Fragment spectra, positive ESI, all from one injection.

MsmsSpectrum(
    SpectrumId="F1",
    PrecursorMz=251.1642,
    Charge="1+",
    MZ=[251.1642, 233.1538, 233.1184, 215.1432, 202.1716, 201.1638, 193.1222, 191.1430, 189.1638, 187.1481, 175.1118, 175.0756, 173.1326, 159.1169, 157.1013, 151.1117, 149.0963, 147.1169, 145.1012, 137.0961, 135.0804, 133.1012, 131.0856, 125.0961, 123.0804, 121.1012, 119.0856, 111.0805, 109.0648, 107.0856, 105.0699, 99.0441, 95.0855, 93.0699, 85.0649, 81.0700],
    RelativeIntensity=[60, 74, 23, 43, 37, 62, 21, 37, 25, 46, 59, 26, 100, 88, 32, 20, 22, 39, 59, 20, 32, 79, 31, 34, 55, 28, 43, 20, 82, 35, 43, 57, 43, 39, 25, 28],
    assignment=["precursor", "C15H21O2+ loss of H2O", "", "C15H19O+ loss of 2 H2O", "", "", "C12H17O2+ loss of C3H6O", "C13H19O+ loss of C2H4O2", "C14H21+ loss of CH2O3", "", "C12H15O+ loss of C3H8O2", "", "C13H17+ loss of C2H6O3", "C12H15+ loss of C3H8O3", "C12H13+ loss of C3H10O3", "C10H15O+", "C10H13O+", "C11H15+", "C11H13+", "C9H13O+", "C9H11O+", "C10H13+", "C10H11+", "C8H13O+", "", "C9H13+", "C9H11+", "C7H11O+", "C7H9O+", "C8H11+", "C8H9+", "C5H7O2+", "C7H11+", "C7H9+", "C5H9O+", "C6H9+"]
)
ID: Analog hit: Walleminone | C=C1CC(O)C(O)C(C)C(=O)CC2C1CC2(C)C | [M+H-H2O]+ | delta +15.9949 | +O. That gives C15H23O3+. The formula is firmer than the structure. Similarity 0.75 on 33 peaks. Observed at 459 s.

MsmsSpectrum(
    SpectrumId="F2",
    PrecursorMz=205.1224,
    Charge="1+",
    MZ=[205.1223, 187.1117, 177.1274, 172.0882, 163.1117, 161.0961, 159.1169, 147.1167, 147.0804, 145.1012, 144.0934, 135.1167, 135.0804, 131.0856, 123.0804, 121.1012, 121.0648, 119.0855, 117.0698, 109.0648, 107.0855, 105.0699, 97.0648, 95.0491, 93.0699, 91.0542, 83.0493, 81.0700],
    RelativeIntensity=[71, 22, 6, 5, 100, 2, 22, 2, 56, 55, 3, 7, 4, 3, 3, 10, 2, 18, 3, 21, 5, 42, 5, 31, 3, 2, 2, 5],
    assignment=["precursor", "C13H15O+ loss of H2O", "C12H17O+ loss of CO", "", "C11H15O+ loss of C2H2O", "", "C12H15+ loss of CH2O2", "", "C10H11O+ loss of C3H6O", "C11H13+ loss of C2H4O2", "", "C10H15+ loss of C3H2O2", "C9H11O+ loss of C4H6O", "", "", "C9H13+ loss of C4H4O2", "", "C9H11+ loss of C4H6O2", "", "C7H9O+ loss of C6H8O", "C8H11+ loss of C5H6O2", "C8H9+", "C6H9O+", "C6H7O+", "", "", "", "C6H9+"]
)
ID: The ion is C13H17O2+. Observed at 460 s.

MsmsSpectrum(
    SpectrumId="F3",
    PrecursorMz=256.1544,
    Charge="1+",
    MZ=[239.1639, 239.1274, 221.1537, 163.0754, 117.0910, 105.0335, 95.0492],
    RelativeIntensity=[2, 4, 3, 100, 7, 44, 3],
    assignment=["", "", "", "C10H11O2+ loss of C3H11NO2", "C6H13O2+", "C7H5O+", ""]
)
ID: The ion is C13H22NO4+. Class: Benzene and substituted derivatives. Observed at 460 s.

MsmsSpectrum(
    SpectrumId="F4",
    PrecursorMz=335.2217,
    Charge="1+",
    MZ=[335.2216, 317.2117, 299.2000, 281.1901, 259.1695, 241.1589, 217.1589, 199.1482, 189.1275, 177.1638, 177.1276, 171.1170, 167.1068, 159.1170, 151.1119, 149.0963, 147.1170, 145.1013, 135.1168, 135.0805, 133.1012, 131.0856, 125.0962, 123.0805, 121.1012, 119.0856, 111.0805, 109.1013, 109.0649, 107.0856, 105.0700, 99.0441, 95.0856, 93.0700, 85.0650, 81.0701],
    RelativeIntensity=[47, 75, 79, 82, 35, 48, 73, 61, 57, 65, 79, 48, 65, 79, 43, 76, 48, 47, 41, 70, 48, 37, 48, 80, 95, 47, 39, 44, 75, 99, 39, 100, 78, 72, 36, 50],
    assignment=["precursor", "C20H29O3+ loss of H2O", "C20H27O2+ loss of 2 H2O", "C20H25O+ loss of 3 H2O", "C17H23O2+ loss of C3H8O2", "C17H21O+ loss of C3H10O3", "C15H21O+", "C15H19+", "C13H17O+", "C13H21+", "C12H17O+", "C13H15+", "C10H15O2+", "C12H15+", "C10H15O+", "C10H13O+", "C11H15+", "C11H13+", "C10H15+", "C9H11O+", "C10H13+", "C10H11+", "C8H13O+", "", "C9H13+", "C9H11+", "C7H11O+", "C8H13+", "C7H9O+", "C8H11+", "C8H9+", "C5H7O2+", "C7H11+", "C7H9+", "C5H9O+", "C6H9+"]
)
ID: The ion is C20H31O4+. Observed at 461 s.

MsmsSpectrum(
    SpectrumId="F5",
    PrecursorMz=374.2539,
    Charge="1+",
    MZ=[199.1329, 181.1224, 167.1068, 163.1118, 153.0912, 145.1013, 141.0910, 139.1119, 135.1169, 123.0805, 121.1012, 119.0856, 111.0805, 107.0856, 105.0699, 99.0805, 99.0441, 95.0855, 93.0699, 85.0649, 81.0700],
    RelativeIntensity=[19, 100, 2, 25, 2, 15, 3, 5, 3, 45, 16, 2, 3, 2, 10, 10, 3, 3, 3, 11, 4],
    assignment=["C11H19O3+", "C11H17O2+", "", "C11H15O+", "", "C11H13+", "", "C9H15O+", "", "", "C9H13+", "", "", "", "C8H9+", "C6H11O+", "", "", "", "C5H9O+", ""]
)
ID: Likely formula C19H32O6 ([M+NH4]+, ion C19H36NO6+). Observed at 463 s.

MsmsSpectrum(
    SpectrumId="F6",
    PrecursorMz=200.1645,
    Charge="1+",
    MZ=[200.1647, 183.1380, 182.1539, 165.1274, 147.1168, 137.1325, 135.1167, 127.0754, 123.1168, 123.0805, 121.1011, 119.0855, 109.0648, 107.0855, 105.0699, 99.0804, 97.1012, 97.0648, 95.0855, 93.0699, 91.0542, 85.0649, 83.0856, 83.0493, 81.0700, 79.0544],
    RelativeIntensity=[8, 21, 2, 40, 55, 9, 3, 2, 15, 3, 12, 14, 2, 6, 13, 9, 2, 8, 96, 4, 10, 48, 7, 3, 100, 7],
    assignment=["precursor", "C11H19O2+ loss of NH3", "", "C11H17O+ loss of H2O + NH3", "C11H15+ loss of 2 H2O + NH3", "C10H17+ loss of CH5NO2", "", "", "C9H15+ loss of C2H7NO2", "", "C9H13+ loss of C2H9NO2", "C9H11+ loss of C2H11NO2", "", "C8H11+ loss of C3H11NO2", "C8H9+ loss of C3H13NO2", "C6H11O+", "", "C6H9O+", "C7H11+", "C7H9+", "C7H7+", "C5H9O+", "C6H11+", "", "C6H9+", "C6H7+"]
)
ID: The ion is C11H22NO2+. Observed at 466 s.

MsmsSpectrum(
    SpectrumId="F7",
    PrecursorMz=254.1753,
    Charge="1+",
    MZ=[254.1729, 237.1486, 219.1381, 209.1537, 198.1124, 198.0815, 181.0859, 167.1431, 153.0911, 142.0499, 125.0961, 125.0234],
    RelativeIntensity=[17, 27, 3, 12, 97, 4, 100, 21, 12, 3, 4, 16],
    assignment=["precursor", "C14H21O3+ loss of NH3", "", "C13H21O2+ loss of CH3NO", "C10H16NO3+ loss of C4H8", "", "C10H13O3+ loss of C4H11N", "C11H19O+ loss of C3H5NO2", "C9H13O2+", "", "", "C6H5O3+"]
)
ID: The ion is C14H24NO3+. Observed at 466 s.

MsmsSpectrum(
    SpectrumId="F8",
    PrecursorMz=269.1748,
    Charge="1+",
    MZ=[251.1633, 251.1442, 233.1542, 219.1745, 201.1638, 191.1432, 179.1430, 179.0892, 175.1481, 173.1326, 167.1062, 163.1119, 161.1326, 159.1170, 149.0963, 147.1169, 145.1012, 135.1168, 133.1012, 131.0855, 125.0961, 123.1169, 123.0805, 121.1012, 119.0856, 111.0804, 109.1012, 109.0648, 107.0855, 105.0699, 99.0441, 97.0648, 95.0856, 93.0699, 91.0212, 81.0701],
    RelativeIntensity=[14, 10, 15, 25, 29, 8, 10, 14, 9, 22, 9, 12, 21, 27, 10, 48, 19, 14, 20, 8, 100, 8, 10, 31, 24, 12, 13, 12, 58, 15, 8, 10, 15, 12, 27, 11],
    assignment=["C15H23O3+ loss of H2O", "", "C15H21O2+ loss of 2 H2O", "", "", "C13H19O+ loss of C2H6O3", "C12H19O+ loss of C3H6O3", "", "C13H19+ loss of C2H6O4", "C13H17+ loss of C2H8O4", "C10H15O2+", "C11H15O+", "C12H17+", "C12H15+", "C10H13O+", "C11H15+", "C11H13+", "C10H15+", "C10H13+", "C10H11+", "C8H13O+", "C9H15+", "", "C9H13+", "C9H11+", "C7H11O+", "C8H13+", "C7H9O+", "C8H11+", "C8H9+", "C5H7O2+", "C6H9O+", "C7H11+", "C7H9+", "", "C6H9+"]
)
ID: The ion is C15H25O4+. Observed at 468 s.

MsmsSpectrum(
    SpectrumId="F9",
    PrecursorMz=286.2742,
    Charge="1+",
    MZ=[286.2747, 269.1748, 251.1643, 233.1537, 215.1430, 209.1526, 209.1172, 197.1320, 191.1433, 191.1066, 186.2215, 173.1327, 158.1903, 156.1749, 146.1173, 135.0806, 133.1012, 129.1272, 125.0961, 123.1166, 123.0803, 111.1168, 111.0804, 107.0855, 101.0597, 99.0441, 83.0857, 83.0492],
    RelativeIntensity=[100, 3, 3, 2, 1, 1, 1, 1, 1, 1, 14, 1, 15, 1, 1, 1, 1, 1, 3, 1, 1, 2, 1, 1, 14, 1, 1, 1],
    assignment=["precursor", "", "", "", "", "", "", "", "", "", "C12H28N+", "", "C10H24N+", "C10H22N+", "C7H16NO2+", "", "", "", "C8H13O+", "C9H15+", "", "C8H15+", "", "C8H11+", "C5H9O2+", "C5H7O2+", "", "C5H7O+"]
)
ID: The ion is C17H36NO2+. Observed at 468 s.
Possible structures for C17H36NO2 [M]+ (probability): 0.14 CCCCCCCCCC[N+](C)(C)CCCCC(=O)O (in silico); 0.86 other

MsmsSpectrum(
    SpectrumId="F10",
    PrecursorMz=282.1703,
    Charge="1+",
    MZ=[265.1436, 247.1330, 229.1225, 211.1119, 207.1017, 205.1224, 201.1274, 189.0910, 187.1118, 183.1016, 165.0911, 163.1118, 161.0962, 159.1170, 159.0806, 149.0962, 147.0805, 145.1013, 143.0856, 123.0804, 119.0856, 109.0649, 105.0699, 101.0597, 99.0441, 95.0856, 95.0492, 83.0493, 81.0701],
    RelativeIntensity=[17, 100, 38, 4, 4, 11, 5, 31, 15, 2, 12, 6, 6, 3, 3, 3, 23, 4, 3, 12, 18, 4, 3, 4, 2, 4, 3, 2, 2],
    assignment=["C15H21O4+ loss of NH3", "C15H19O3+ loss of H2O + NH3", "C15H17O2+ loss of 2 H2O + NH3", "C15H15O+ loss of H9NO3", "", "C13H17O2+ loss of C2H7NO2", "C14H17O+ loss of CH7NO3", "C12H13O2+ loss of C3H11NO2", "C13H15O+ loss of C2H9NO3", "", "C10H13O2+", "C11H15O+", "C11H13O+", "", "", "", "C10H11O+", "", "", "", "C9H11+", "", "", "", "", "C7H11+", "", "", ""]
)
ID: Likely formula C15H20O4 ([M+NH4]+, ion C15H24NO4+). Observed at 468 s.

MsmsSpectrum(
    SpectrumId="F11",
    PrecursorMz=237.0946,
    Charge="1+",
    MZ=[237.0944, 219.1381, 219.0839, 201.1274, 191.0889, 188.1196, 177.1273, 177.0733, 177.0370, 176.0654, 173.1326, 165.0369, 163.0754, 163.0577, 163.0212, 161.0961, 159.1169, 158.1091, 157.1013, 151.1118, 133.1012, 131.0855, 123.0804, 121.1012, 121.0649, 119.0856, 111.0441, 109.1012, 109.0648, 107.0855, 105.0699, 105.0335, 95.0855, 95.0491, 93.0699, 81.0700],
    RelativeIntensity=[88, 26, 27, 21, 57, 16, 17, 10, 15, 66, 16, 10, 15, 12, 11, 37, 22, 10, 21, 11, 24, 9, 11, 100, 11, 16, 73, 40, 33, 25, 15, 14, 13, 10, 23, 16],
    assignment=["precursor", "", "C13H15OS+ loss of H2O", "", "C12H15S+ loss of CH2O2", "C13H16O+•", "C12H17O+ loss of COS", "C11H13S+ loss of C2H4O2", "C10H9OS+ loss of C3H8O", "C11H12S+•", "C13H17+ loss of O2S", "C9H9OS+ loss of C4H8O", "C10H11O2+ loss of C3H6S", "C10H11S+ loss of C3H6O2", "C9H7OS+ loss of C4H10O", "C11H13O+ loss of C2H4OS", "C12H15+ loss of CH2O2S", "C12H14+•", "C12H13+ loss of CH4O2S", "C10H15O+ loss of C3H2OS", "C10H13+", "C10H11+", "", "C9H13+", "C8H9O+", "C9H11+", "C6H7O2+", "C8H13+", "C7H9O+", "C8H11+", "C8H9+", "C7H5O+", "C7H11+", "C6H7O+", "C7H9+", "C6H9+"]
)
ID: The ion is C13H17O2S+. Observed at 471 s.

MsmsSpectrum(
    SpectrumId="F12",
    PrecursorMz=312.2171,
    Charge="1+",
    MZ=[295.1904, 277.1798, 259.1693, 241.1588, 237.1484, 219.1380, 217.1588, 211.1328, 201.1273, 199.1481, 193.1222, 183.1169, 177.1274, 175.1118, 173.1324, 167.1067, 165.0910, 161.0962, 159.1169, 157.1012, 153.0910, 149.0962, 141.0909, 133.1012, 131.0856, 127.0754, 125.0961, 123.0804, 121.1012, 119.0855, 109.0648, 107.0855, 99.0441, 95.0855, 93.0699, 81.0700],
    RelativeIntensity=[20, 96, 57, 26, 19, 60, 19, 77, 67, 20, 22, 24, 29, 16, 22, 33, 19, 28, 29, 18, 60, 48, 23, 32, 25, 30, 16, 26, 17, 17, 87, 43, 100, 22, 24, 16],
    assignment=["C17H27O4+ loss of NH3", "C17H25O3+ loss of H2O + NH3", "C17H23O2+ loss of 2 H2O + NH3", "C17H21O+ loss of H9NO3", "C14H21O3+ loss of C3H9NO", "C14H19O2+ loss of C3H11NO2", "C15H21O+ loss of C2H9NO3", "C12H19O3+", "C14H17O+", "C15H19+", "C12H17O2+", "C14H15+", "C12H17O+", "", "", "C10H15O2+", "C10H13O2+", "C11H13O+", "C12H15+", "C12H13+", "C9H13O2+", "C10H13O+", "C8H13O2+", "C10H13+", "C10H11+", "C7H11O2+", "C8H13O+", "", "C9H13+", "C9H11+", "C7H9O+", "C8H11+", "C5H7O2+", "C7H11+", "C7H9+", "C6H9+"]
)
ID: Likely formula C17H26O4 ([M+NH4]+, ion C17H30NO4+). Observed at 472 s.

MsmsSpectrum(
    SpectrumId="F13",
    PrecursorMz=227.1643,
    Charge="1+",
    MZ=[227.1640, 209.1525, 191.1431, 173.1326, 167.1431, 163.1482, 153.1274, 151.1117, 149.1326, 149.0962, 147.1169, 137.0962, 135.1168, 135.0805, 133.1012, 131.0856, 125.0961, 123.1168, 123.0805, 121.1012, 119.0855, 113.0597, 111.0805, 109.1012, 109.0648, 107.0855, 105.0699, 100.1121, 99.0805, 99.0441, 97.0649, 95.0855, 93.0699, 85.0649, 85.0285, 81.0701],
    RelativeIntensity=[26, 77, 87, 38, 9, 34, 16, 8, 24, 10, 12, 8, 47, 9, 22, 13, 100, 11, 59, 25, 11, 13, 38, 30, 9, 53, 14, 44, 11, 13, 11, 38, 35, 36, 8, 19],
    assignment=["precursor", "", "C13H19O+ loss of 2 H2O", "C13H17+ loss of 3 H2O", "C11H19O+ loss of C2H4O2", "C12H19+ loss of CH2O2 + H2O", "C10H17O+ loss of C3H6O2", "C10H15O+ loss of C3H8O2", "C11H17+ loss of C2H6O3", "C10H13O+ loss of C3H10O2", "C11H15+ loss of C2H8O3", "C9H13O+ loss of C4H10O2", "C10H15+ loss of C3H8O3", "", "C10H13+ loss of C3H10O3", "C10H11+ loss of C3H12O3", "C8H13O+", "C9H15+", "", "C9H13+", "C9H11+", "C6H9O2+", "C7H11O+", "C8H13+", "C7H9O+", "C8H11+", "C8H9+", "", "C6H11O+", "C5H7O2+", "C6H9O+", "C7H11+", "C7H9+", "C5H9O+", "C4H5O2+", "C6H9+"]
)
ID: Likely formula C13H22O3 ([M+H]+, ion C13H23O3+). Observed at 473 s.

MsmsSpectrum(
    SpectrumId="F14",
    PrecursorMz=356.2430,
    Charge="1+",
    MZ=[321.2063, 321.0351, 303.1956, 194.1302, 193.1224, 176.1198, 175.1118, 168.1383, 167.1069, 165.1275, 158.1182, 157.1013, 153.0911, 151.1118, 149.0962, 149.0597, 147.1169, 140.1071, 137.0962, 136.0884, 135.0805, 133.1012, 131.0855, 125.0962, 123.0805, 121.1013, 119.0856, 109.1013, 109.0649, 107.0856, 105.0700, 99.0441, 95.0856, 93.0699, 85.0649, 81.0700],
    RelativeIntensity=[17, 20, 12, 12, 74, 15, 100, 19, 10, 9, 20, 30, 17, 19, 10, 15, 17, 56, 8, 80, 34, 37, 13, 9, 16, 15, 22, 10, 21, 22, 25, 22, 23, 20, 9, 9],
    assignment=["C19H29O4+ loss of H2O + NH3", "", "C19H27O3+ loss of 2 H2O + NH3", "C12H18O2+•", "C12H17O2+", "C12H16O+•", "C12H15O+", "C10H18NO+", "C10H15O2+", "C11H17O+", "C8H16NO2+", "C12H13+", "C9H13O2+", "C10H15O+", "C10H13O+", "C9H9O2+", "C11H15+", "", "C9H13O+", "C9H12O+•", "C9H11O+", "C10H13+", "C10H11+", "C8H13O+", "", "C9H13+", "C9H11+", "C8H13+", "C7H9O+", "C8H11+", "C8H9+", "C5H7O2+", "C7H11+", "C7H9+", "C5H9O+", "C6H9+"]
)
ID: The ion is C19H34NO5+. Observed at 476 s.

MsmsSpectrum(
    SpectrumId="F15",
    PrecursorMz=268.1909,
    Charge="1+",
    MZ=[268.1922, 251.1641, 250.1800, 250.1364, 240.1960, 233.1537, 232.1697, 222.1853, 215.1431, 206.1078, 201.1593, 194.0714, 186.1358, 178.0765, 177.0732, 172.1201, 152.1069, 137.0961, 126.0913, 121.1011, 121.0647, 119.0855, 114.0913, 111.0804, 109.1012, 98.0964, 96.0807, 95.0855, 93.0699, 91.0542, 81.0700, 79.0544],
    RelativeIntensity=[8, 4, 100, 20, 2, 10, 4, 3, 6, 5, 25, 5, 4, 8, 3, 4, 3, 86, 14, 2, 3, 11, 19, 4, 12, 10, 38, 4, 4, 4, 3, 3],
    assignment=["precursor", "", "C15H24NO2+ loss of H2O", "", "", "C15H21O2+ loss of H2O + NH3", "", "", "C15H19O+ loss of 2 H2O + NH3", "", "", "", "", "", "", "", "", "C9H13O+", "C7H12NO+", "", "", "C9H11+", "C6H12NO+", "", "C8H13+", "C6H12N+", "C6H10N+", "C7H11+", "", "", "", ""]
)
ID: The ion is C15H26NO3+. Observed at 476 s.
Possible structures for C15H25NO3 [M+H]+ (probability): 0.25 2-[1-[(2-oxoazepan-1-yl)methyl]cyclohexyl]acetic acid, O=C(O)CC1(CN2CCCCCC2=O)CCCCC1; 0.75 other

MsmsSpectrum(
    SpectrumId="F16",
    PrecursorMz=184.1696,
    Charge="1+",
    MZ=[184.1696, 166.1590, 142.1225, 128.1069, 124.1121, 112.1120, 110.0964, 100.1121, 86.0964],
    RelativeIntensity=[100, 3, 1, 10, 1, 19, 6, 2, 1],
    assignment=["precursor", "C11H20N+ loss of H2O", "C8H16NO+ loss of C3H6", "C7H14NO+ loss of C4H8", "C8H14N+ loss of C3H8O", "C7H14N+ loss of C4H8O", "C7H12N+ loss of C4H10O", "C6H14N+ loss of C5H8O", "C5H12N+ loss of C6H10O"]
)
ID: Likely formula C11H21NO ([M+H]+, ion C11H22NO+). Observed at 479 s.

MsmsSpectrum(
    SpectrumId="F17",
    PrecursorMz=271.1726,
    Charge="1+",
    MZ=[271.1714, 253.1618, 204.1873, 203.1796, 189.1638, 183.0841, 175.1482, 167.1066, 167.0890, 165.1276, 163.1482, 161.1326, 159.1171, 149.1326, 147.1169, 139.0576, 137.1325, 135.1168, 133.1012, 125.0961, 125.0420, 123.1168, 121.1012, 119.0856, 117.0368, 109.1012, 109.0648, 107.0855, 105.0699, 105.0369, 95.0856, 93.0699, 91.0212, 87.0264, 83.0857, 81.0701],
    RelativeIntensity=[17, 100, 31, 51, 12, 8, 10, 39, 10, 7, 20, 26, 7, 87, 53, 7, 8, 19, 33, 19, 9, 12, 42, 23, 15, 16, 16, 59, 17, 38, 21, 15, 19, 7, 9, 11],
    assignment=["precursor", "C15H25OS+ loss of H2O", "C15H24+•", "C15H23+ loss of H4O2S", "C14H21+ loss of CH6O2S", "C10H15OS+ loss of C5H12O", "C13H19+ loss of C2H8O2S", "C10H15O2+", "C10H15S+", "C11H17O+", "C12H19+", "C12H17+", "C12H15+", "C11H17+", "C11H15+", "C8H11S+", "C10H17+", "C10H15+", "C10H13+", "C8H13O+", "C7H9S+", "C9H15+", "C9H13+", "C9H11+", "C5H9OS+", "C8H13+", "C7H9O+", "C8H11+", "C8H9+", "C4H9OS+", "C7H11+", "C7H9+", "C3H7OS+", "C4H7S+", "C6H11+", "C6H9+"]
)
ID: The ion is C15H27O2S+. Observed at 480 s.

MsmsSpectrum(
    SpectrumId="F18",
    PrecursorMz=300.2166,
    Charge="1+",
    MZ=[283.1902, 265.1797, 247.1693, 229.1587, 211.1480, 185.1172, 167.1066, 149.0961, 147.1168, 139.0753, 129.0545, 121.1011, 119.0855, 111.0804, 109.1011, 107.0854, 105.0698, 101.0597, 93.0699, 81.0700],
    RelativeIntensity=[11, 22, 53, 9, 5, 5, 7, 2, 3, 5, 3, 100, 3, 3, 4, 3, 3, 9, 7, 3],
    assignment=["C16H27O4+ loss of NH3", "C16H25O3+ loss of H2O + NH3", "C16H23O2+ loss of 2 H2O + NH3", "C16H21O+ loss of H9NO3", "C16H19+ loss of H11NO4", "C10H17O3+", "C10H15O2+", "", "", "C8H11O2+", "", "C9H13+", "", "", "C8H13+", "", "", "C5H9O2+", "C7H9+", ""]
)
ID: The ion is C16H30NO4+. Observed at 482 s.

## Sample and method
Source given for the study: environmental samples
Acquired on: Q Exactive
Study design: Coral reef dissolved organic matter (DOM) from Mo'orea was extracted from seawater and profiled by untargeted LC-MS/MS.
Method: Q Exactive LC-MS/MS, PPL extract
Setting: coral reef, Mo'orea
Material: seawater DOM (PPL extract)
Study: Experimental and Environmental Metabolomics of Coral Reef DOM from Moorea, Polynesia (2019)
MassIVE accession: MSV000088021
